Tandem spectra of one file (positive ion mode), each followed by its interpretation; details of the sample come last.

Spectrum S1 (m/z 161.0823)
120.056[100.00](C6H6N3+ (C2H3N lost)) 161.083[98.73](C8H9N4+ precursor) 93.045[69.38](C5H5N2+ (C3H4N2 lost)) 121.064[27.25](C6H7N3+•) 96.045[23.44] 119.061[21.86](C7H7N2+ (CH2N2 lost)) 95.061[18.88](C5H7N2+ (C3H2N2 lost)) 134.071[18.47](C7H8N3+ (HCN lost)) 79.029[15.98](C4H3N2+ (C4H6N2 lost)) 92.050[12.45](C6H6N+ (C2H3N3 lost)) 111.056[11.79] 108.056[6.56](C5H6N3+ (C3H3N lost)) 107.061[5.05](C6H7N2+ (C2H2N2 lost)) 105.070[4.09]
-> Composition C8H9N4+; not identified further. Estimated probability 0.97. Observed at 0.1 min.

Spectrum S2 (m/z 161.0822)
161.082[100.00](C8H9N4+ precursor) 120.056[90.77](C6H6N3+ (C2H3N lost)) 93.045[65.04](C5H5N2+ (C3H4N2 lost)) 121.063[28.30](C6H7N3+•) 119.060[25.34](C7H7N2+ (CH2N2 lost)) 96.044[24.87] 95.060[19.82](C5H7N2+ (C3H2N2 lost)) 134.071[18.10](C7H8N3+ (HCN lost)) 79.029[13.45](C4H3N2+ (C4H6N2 lost)) 108.056[8.73](C5H6N3+ (C3H3N lost)) 111.055[8.53] 92.050[8.44](C6H6N+ (C2H3N3 lost)) 107.060[6.74](C6H7N2+ (C2H2N2 lost)) 136.051[4.61]
-> Composition C8H9N4+; not identified further. Estimated probability 1.00. Observed at 0.2 min.

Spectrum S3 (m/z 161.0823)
161.083[100.00](C8H9N4+ precursor) 120.056[85.69](C6H6N3+ (C2H3N lost)) 93.045[61.08](C5H5N2+ (C3H4N2 lost)) 121.064[23.36](C6H7N3+•) 119.060[22.07](C7H7N2+ (CH2N2 lost)) 96.045[21.61] 134.071[20.62](C7H8N3+ (HCN lost)) 95.060[16.93](C5H7N2+ (C3H2N2 lost)) 79.029[10.68](C4H3N2+ (C4H6N2 lost)) 92.050[9.23](C6H6N+ (C2H3N3 lost)) 111.055[8.22] 108.056[7.14](C5H6N3+ (C3H3N lost)) 107.061[6.08](C6H7N2+ (C2H2N2 lost)) 119.034[5.56]
-> Composition C8H9N4+; not identified further. Estimated probability 1.00. Observed at 0.4 min.

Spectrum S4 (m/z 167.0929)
167.093[100.00](C7H11N4O+ precursor) 139.098[62.45](C6H11N4+ (CO lost)) 122.071[37.89](C6H8N3+ (CH3NO lost)) 81.045[21.52](C4H5N2+ (C3H6N2O lost)) 84.960[18.48] 140.082[5.91](C6H10N3O+ (HCN lost)) 102.970[5.47] 120.981[3.45]
-> Composition C7H11N4O+; not identified further. Estimated probability 1.00. Observed at 0.7 min.

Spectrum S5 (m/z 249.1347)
249.136[100.00](C12H17N4O2+ precursor) 231.125[33.47](C12H15N4O+ (H2O lost)) 219.124[17.31](C11H15N4O+ (CH2O lost)) 203.129[7.05](C11H15N4+ (CH2O2 lost)) 123.079[3.59](C6H9N3+•) 122.071[3.36](C6H8N3+) 221.141[3.08] 174.103[2.59](C10H12N3+ (C2H5NO2 lost)) 204.114[2.43](C11H14N3O+ (CH3NO lost)) 186.104[1.93](C11H12N3+ (CH5NO2 lost)) 81.045[1.89](C4H5N2+) 171.080[1.34] 162.104[1.24] 184.971[1.22]
-> C12H17N4O2+; most likely C12H16N4O2 as [M+H]+. No structure assigned. Estimated probability 0.74. Observed at 0.9 min.

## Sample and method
Mass spectrometer: Q-Exactive
Material: culture dissolved organic matter
Extract: filtered (DOM)
Run type: medium control
Dataset: Pseudonitzschia Metabolomes
Repository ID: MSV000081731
